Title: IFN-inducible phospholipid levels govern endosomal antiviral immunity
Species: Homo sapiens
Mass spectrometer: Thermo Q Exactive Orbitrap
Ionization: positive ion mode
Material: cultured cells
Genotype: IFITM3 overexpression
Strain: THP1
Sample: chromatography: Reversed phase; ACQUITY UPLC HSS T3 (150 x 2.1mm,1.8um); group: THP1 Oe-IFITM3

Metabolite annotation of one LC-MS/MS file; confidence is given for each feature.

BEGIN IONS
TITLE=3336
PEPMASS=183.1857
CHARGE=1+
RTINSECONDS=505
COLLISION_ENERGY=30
71.0863 21 C5H11+ (C6H12N2 lost)
84.0814 5 C5H10N+ (C6H13N lost)
86.0971 18 C5H12N+ (C6H11N lost)
98.0971 4 C6H12N+ (C5H11N lost)
98.9757 4
100.1126 20 C6H14N+ (C5H9N lost)
113.1078 3 C6H13N2+ (C5H10 lost)
124.1123 5 C8H14N+ (C3H9N lost)
125.1078 4 C7H13N2+ (C4H10 lost)
183.1856 100 C11H23N2+ precursor
END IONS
Ion formula C11H23N2+; adduct and structure open. (p = 0.99)

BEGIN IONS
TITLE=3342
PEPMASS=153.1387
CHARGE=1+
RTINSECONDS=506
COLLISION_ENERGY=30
57.0708 8 C4H9+ (C5H8N2 lost)
58.0660 76 C3H8N+ (C6H9N lost)
70.0659 8 C4H8N+ (C5H9N lost)
71.0863 100 C5H11+ (C4H6N2 lost)
72.0816 30 C4H10N+ (C5H7N lost)
86.0971 29 C5H12N+ (C4H5N lost)
96.0813 9 C6H10N+ (C3H7N lost)
98.0969 9 C6H12N+ (C3H5N lost)
138.1277 7
153.1386 43 C9H17N2+ precursor
END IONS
Ion formula C9H17N2+; adduct and structure open. (p = 0.99)

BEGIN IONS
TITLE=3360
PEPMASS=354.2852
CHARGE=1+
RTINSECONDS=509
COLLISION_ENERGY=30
59.0500 13 C3H7O+
87.0445 6 C4H7O2+
101.0964 7 C6H13O+
102.8635 6
103.0759 100 C5H11O2+
149.9716 5
223.8889 7
342.1374 7
END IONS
C17H40NO6+; most likely C17H36O6 as [M+NH4]+. No structure assigned. (p = 0.91).
Ranked candidates for C17H36O6 [M+NH4]+: CCCCOCCOCCOCOCCOCCOCCCC, p=40% | none of these, p=60%

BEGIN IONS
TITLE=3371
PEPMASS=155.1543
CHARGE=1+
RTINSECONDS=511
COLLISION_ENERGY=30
57.0708 2 C4H9+ (C5H10N2 lost)
58.0660 26 C3H8N+ (C6H11N lost)
70.0659 4 C4H8N+ (C5H11N lost)
71.0863 31 C5H11+ (C4H8N2 lost)
72.0816 10 C4H10N+ (C5H9N lost)
86.0971 10 C5H12N+ (C4H7N lost)
96.0813 8 C6H10N+ (C3H9N lost)
98.0970 4 C6H12N+ (C3H7N lost)
153.1386 11
155.1542 100 C9H19N2+ precursor
END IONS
Ion formula C9H19N2+; adduct and structure open. (p = 0.98)

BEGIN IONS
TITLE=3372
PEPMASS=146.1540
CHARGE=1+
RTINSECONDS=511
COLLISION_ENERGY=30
58.0660 25 C3H8N+ (C5H12O lost)
86.0971 53 C5H12N+ (C3H8O lost)
87.0810 7 C5H11O+ (C3H9N lost)
88.1127 14 C5H14N+ (C3H6O lost)
100.1126 21 C6H14N+ (C2H6O lost)
102.0919 10 C5H12NO+ (C3H8 lost)
102.1282 28 C6H16N+ (C2H4O lost)
103.1313 6
104.1074 63 C5H14NO+ (C3H6 lost)
146.1539 100 C8H20NO+ precursor
END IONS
Ion formula C8H20NO+; adduct and structure open. (p = 0.93)

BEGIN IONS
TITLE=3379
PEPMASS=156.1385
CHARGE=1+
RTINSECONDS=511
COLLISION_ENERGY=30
57.0708 8 C4H9+ (C5H9NO lost)
58.0660 78 C3H8N+ (C6H10O lost)
70.0659 13 C4H8N+ (C5H10O lost)
71.0863 100 C5H11+ (C4H7NO lost)
72.0816 33 C4H10N+ (C5H8O lost)
86.0971 31 C5H12N+ (C4H6O lost)
96.0813 24 C6H10N+ (C3H8O lost)
98.0969 10 C6H12N+ (C3H6O lost)
153.1386 14
156.1391 9 C9H18NO+ precursor
END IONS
C9H18NO+; most likely C9H17NO as [M+H]+. No structure assigned. (p = 0.91)

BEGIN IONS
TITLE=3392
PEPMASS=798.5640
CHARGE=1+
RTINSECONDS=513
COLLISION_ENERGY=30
86.0972 9 C5H12N+
184.0734 100 C5H15NO4P+
185.0763 5
326.1449 5
339.2853 4
656.9406 4
706.5496 5
END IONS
C44H81NO9P+; most likely C44H80NO9P as [M+H]+. No structure assigned. (p = 0.95)

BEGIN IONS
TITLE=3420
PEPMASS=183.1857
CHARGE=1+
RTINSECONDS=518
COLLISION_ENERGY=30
71.0863 21 C5H11+ (C6H12N2 lost)
84.0814 6 C5H10N+ (C6H13N lost)
86.0971 18 C5H12N+ (C6H11N lost)
98.0970 5 C6H12N+ (C5H11N lost)
98.9758 4
100.1126 20 C6H14N+ (C5H9N lost)
113.1077 3 C6H13N2+ (C5H10 lost)
124.1123 5 C8H14N+ (C3H9N lost)
125.1076 4 C7H13N2+ (C4H10 lost)
183.1857 100 C11H23N2+ precursor
END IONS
Ion formula C11H23N2+; adduct and structure open. (p = 0.99)

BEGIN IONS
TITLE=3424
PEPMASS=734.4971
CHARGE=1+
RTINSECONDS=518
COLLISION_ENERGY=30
57.0708 28 C4H9+
69.0706 23 C5H9+
81.0708 27 C6H9+
83.0860 26 C6H11+
92.0773 20
95.0861 26 C7H11+
109.1015 22 C8H13+
184.0735 50
549.4900 100 C35H65O4+ (C3H8NO6P lost)
550.4894 28
END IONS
phosphatidylserine; PS 32:1; C38H72NO10P; [M+H]+. Only the total of carbons and double bonds is known.

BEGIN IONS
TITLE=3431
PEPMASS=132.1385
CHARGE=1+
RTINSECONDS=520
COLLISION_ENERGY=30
58.0660 6 C3H8N+ (C4H10O lost)
72.0816 34 C4H10N+ (C3H8O lost)
86.0971 51 C5H12N+ (C2H6O lost)
88.1127 4 C5H14N+ (C2H4O lost)
90.0919 52 C4H12NO+ (C3H6 lost)
100.1125 5 C6H14N+ (CH4O lost)
114.1280 4 C7H16N+ (H2O lost)
115.1361 5
130.1591 5
132.1384 100 C7H18NO+ precursor
END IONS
Ion formula C7H18NO+; adduct and structure open. (p = 1.00)

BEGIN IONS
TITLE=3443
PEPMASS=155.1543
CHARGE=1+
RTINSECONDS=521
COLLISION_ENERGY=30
57.0708 3 C4H9+ (C5H10N2 lost)
58.0660 25 C3H8N+ (C6H11N lost)
70.0660 4 C4H8N+ (C5H11N lost)
71.0863 33 C5H11+ (C4H8N2 lost)
72.0816 10 C4H10N+ (C5H9N lost)
86.0971 10 C5H12N+ (C4H7N lost)
96.0813 8 C6H10N+ (C3H9N lost)
98.0969 3 C6H12N+ (C3H7N lost)
153.1386 9
155.1543 100 C9H19N2+ precursor
END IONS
Ion formula C9H19N2+; adduct and structure open. (p = 0.98)

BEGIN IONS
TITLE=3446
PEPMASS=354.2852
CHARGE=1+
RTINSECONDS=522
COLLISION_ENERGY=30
59.0500 21 C3H7O+
59.0612 5
87.0446 11 C4H7O2+
92.0770 17
103.0758 100 C5H11O2+
106.0074 6
119.0708 8 C5H11O3+
169.1452 6
312.7719 8
350.6531 6
END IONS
C17H40NO6+; most likely C17H36O6 as [M+NH4]+. No structure assigned. Likely class: Organooxygen compounds. (p = 0.91).
Ranked candidates for C17H36O6 [M+NH4]+: CCCCOCCOCCOCOCCOCCOCCCC, p=40% | none of these, p=60%

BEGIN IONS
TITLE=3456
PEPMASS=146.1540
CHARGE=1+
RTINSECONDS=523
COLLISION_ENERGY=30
58.0660 27 C3H8N+ (C5H12O lost)
61.0293 6
86.0971 55 C5H12N+ (C3H8O lost)
87.0810 9 C5H11O+ (C3H9N lost)
88.1127 12 C5H14N+ (C3H6O lost)
100.1126 22 C6H14N+ (C2H6O lost)
102.0918 10 C5H12NO+ (C3H8 lost)
102.1282 31 C6H16N+ (C2H4O lost)
104.1075 63 C5H14NO+ (C3H6 lost)
146.1540 100 C8H20NO+ precursor
END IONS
Ion formula C8H20NO+; adduct and structure open. (p = 0.93)

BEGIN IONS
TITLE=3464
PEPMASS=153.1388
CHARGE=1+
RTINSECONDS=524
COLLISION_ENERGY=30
57.0708 7 C4H9+ (C5H8N2 lost)
58.0660 75 C3H8N+ (C6H9N lost)
70.0659 8 C4H8N+ (C5H9N lost)
71.0863 100 C5H11+ (C4H6N2 lost)
72.0816 31 C4H10N+ (C5H7N lost)
86.0971 28 C5H12N+ (C4H5N lost)
96.0813 8 C6H10N+ (C3H7N lost)
98.0969 9 C6H12N+ (C3H5N lost)
138.1278 8
153.1386 31 C9H17N2+ precursor
END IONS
Ion formula C9H17N2+; adduct and structure open. (p = 0.99)

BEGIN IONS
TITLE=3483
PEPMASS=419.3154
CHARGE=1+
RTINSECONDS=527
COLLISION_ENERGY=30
57.0709 65 C4H9+
71.0863 100 C5H11+
85.1017 69 C6H13+
100.1205 12
104.8610 11
104.9930 16
143.1543 12
149.0234 61 C8H5O3+
171.1381 67 C10H19O2+
363.8877 12
END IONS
C26H43O4+; most likely C26H42O4 as [M+H]+. No structure assigned. Likely class: Benzene and substituted derivatives. (p = 0.94).
Ranked candidates for C26H42O4 [M+H]+: Diisononyl phthalate, CC(C)CCCCCCOC(=O)c1ccccc1C(=O)OCCCCCCC(C)C, p=30% | Maxacalcitol, C=C1C(=CC=C2CCCC3(C)C2CCC3C(C)OCCC(C)(C)O)CC(O)CC1O, p=23% | Bis(3,5,5-trimethylhexyl) phthalate, CC(CCOC(=O)c1ccccc1C(=O)OCCC(C)CC(C)(C)C)CC(C)(C)C, p=9% | Dinonyl phthalate, CCCCCCCCCOC(=O)c1ccccc1C(=O)OCCCCCCCCC, p=7% | CC(C)CCCCCCCOC(=O)c1ccccc1C(=O)OCCCCCC(C)C, p=4% | none of these, p=27%

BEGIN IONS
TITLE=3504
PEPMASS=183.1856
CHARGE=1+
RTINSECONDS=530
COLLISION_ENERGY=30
71.0863 21 C5H11+ (C6H12N2 lost)
84.0815 5 C5H10N+ (C6H13N lost)
86.0971 18 C5H12N+ (C6H11N lost)
98.0970 5 C6H12N+ (C5H11N lost)
98.9761 4
100.1126 20 C6H14N+ (C5H9N lost)
124.1123 5 C8H14N+ (C3H9N lost)
125.1078 3 C7H13N2+ (C4H10 lost)
181.1702 3
183.1856 100 C11H23N2+ precursor
END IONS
Ion formula C11H23N2+; adduct and structure open. (p = 0.99)

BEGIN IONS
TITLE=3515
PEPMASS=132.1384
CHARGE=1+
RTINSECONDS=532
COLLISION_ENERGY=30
58.0660 6 C3H8N+ (C4H10O lost)
72.0815 34 C4H10N+ (C3H8O lost)
86.0970 52 C5H12N+ (C2H6O lost)
88.1127 5 C5H14N+ (C2H4O lost)
90.0919 54 C4H12NO+ (C3H6 lost)
100.1125 6 C6H14N+ (CH4O lost)
114.1280 4 C7H16N+ (H2O lost)
115.1359 5
130.1591 6
132.1383 100 C7H18NO+ precursor
END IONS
Ion formula C7H18NO+; adduct and structure open. (p = 1.00)

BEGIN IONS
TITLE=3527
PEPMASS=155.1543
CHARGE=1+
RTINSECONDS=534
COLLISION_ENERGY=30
57.0708 3 C4H9+ (C5H10N2 lost)
58.0661 23 C3H8N+ (C6H11N lost)
70.0660 4 C4H8N+ (C5H11N lost)
71.0863 32 C5H11+ (C4H8N2 lost)
72.0816 10 C4H10N+ (C5H9N lost)
86.0971 10 C5H12N+ (C4H7N lost)
96.0813 8 C6H10N+ (C3H9N lost)
98.0969 3 C6H12N+ (C3H7N lost)
153.1386 8
155.1543 100 C9H19N2+ precursor
END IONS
Ion formula C9H19N2+; adduct and structure open. (p = 0.98)

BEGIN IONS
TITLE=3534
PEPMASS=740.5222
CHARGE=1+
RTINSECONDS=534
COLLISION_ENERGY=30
67.0551 61 C5H7+
81.0706 100 C6H9+
91.0548 74 C7H7+
92.0778 85
93.0701 71 C7H9+
107.0858 63 C8H11+
119.0858 93 C9H11+
121.1013 71 C9H13+
135.1167 62 C10H15+
159.1165 49 C12H15+
END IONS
Ion formula C41H75NO8P+; adduct and structure open. (p = 0.90)

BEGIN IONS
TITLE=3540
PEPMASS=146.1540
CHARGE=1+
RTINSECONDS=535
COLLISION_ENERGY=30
58.0660 24 C3H8N+ (C5H12O lost)
60.0817 6 C3H10N+ (C5H10O lost)
86.0971 52 C5H12N+ (C3H8O lost)
87.0810 10 C5H11O+ (C3H9N lost)
88.1127 14 C5H14N+ (C3H6O lost)
100.1126 21 C6H14N+ (C2H6O lost)
102.0917 12 C5H12NO+ (C3H8 lost)
102.1282 35 C6H16N+ (C2H4O lost)
104.1075 59 C5H14NO+ (C3H6 lost)
146.1539 100 C8H20NO+ precursor
END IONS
Ion formula C8H20NO+; adduct and structure open. (p = 0.93)

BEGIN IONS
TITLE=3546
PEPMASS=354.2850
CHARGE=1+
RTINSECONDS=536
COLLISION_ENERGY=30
57.0709 6 C4H9+
59.0500 22 C3H7O+
88.1132 7
92.0791 17
103.0758 100 C5H11O2+
147.8580 7
END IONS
C17H40NO6+; most likely C17H36O6 as [M+NH4]+. No structure assigned. (p = 0.91).
Ranked candidates for C17H36O6 [M+NH4]+: CCCCOCCOCCOCOCCOCCOCCCC, p=40% | none of these, p=60%

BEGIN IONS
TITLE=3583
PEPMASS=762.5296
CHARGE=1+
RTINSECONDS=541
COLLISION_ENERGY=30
57.0708 22 C4H9+
69.0708 17 C5H9+
71.0863 17 C5H11+
81.0705 21 C6H9+
83.0863 22 C6H11+
95.0861 31 C7H11+
109.1015 17 C8H13+
184.0733 100
577.5196 59 C37H69O4+ (C3H8NO6P lost)
578.5219 35
END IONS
Fragments are those of a phosphatidylserine. Mass fits PS 34:1, C40H76NO10P, as [M+H]+. Only the total of carbons and double bonds is known.

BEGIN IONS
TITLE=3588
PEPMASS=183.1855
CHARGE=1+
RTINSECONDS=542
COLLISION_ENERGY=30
71.0863 21 C5H11+ (C6H12N2 lost)
84.0814 7 C5H10N+ (C6H13N lost)
86.0971 22 C5H12N+ (C6H11N lost)
98.0969 4 C6H12N+ (C5H11N lost)
98.9758 3
100.1126 22 C6H14N+ (C5H9N lost)
113.1077 3 C6H13N2+ (C5H10 lost)
124.1123 5 C8H14N+ (C3H9N lost)
125.1076 3 C7H13N2+ (C4H10 lost)
183.1856 100 C11H23N2+ precursor
END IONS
Ion formula C11H23N2+; adduct and structure open. (p = 0.99)

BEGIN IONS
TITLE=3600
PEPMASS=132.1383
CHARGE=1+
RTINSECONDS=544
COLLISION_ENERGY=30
58.0660 6 C3H8N+ (C4H10O lost)
72.0816 34 C4H10N+ (C3H8O lost)
86.0971 55 C5H12N+ (C2H6O lost)
88.1127 6 C5H14N+ (C2H4O lost)
90.0919 55 C4H12NO+ (C3H6 lost)
100.1125 6 C6H14N+ (CH4O lost)
114.1280 4 C7H16N+ (H2O lost)
115.1361 5
130.1591 8
132.1384 100 C7H18NO+ precursor
END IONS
Ion formula C7H18NO+; adduct and structure open. (p = 1.00)

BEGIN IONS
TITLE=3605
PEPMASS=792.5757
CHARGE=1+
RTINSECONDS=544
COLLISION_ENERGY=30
69.0707 33 C5H9+
81.0706 42 C6H9+
83.0862 43 C6H11+
95.0860 41 C7H11+
97.1017 36 C7H13+
184.0732 100 C5H15NO4P+
339.2884 43
603.5336 89
604.5415 54
605.5434 28
END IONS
Ion formula C42H83NO10P+; adduct and structure open. (p = 0.99)

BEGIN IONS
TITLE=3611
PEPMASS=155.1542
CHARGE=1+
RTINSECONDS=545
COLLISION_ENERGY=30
58.0660 25 C3H8N+ (C6H11N lost)
70.0660 4 C4H8N+ (C5H11N lost)
71.0863 31 C5H11+ (C4H8N2 lost)
72.0816 11 C4H10N+ (C5H9N lost)
84.0814 3 C5H10N+ (C4H9N lost)
86.0971 10 C5H12N+ (C4H7N lost)
96.0813 8 C6H10N+ (C3H9N lost)
138.1277 3 C9H16N+ (NH3 lost)
153.1386 8
155.1542 100 C9H19N2+ precursor
END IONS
Ion formula C9H19N2+; adduct and structure open. (p = 0.98)

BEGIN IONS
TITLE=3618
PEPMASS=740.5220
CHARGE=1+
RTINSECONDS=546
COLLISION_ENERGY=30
81.0706 7 C6H9+
86.0971 13 C5H12N+
92.0754 8
93.0706 7 C7H9+
95.0862 7 C7H11+
121.1015 5 C9H13+
184.0734 100 C5H15NO4P+
185.0766 9
266.2844 9 C18H36N+
364.2617 11 C18H39NO4P+
END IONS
Ion formula C41H75NO8P+; adduct and structure open. (p = 1.00)

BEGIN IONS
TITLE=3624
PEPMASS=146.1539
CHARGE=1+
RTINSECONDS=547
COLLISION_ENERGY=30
58.0661 26 C3H8N+ (C5H12O lost)
62.0609 7 C2H8NO+ (C6H12 lost)
86.0971 56 C5H12N+ (C3H8O lost)
87.0810 10 C5H11O+ (C3H9N lost)
88.1127 17 C5H14N+ (C3H6O lost)
100.1126 19 C6H14N+ (C2H6O lost)
102.0919 13 C5H12NO+ (C3H8 lost)
102.1282 32 C6H16N+ (C2H4O lost)
104.1074 67 C5H14NO+ (C3H6 lost)
146.1539 100 C8H20NO+ precursor
END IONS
Ion formula C8H20NO+; adduct and structure open. (p = 0.93)

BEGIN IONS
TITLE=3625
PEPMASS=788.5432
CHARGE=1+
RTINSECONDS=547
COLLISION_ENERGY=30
67.0552 32 C5H7+
69.0707 34 C5H9+
81.0706 39 C6H9+
83.0862 29 C6H11+
95.0861 53 C7H11+
97.1017 25 C7H13+
109.1015 28 C8H13+
184.0734 81
603.5344 100
604.5377 45
END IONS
Lipid: PS 36:2 (C42H78NO10P, [M+H]+).

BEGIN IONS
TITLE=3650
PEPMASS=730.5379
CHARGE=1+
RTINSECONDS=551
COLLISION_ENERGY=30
86.0971 10 C5H12N+
184.0735 100 C5H15NO4P+
185.0774 6
END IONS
Level 3: PC 32:2 | C40H76NO8P | [M+H]+.
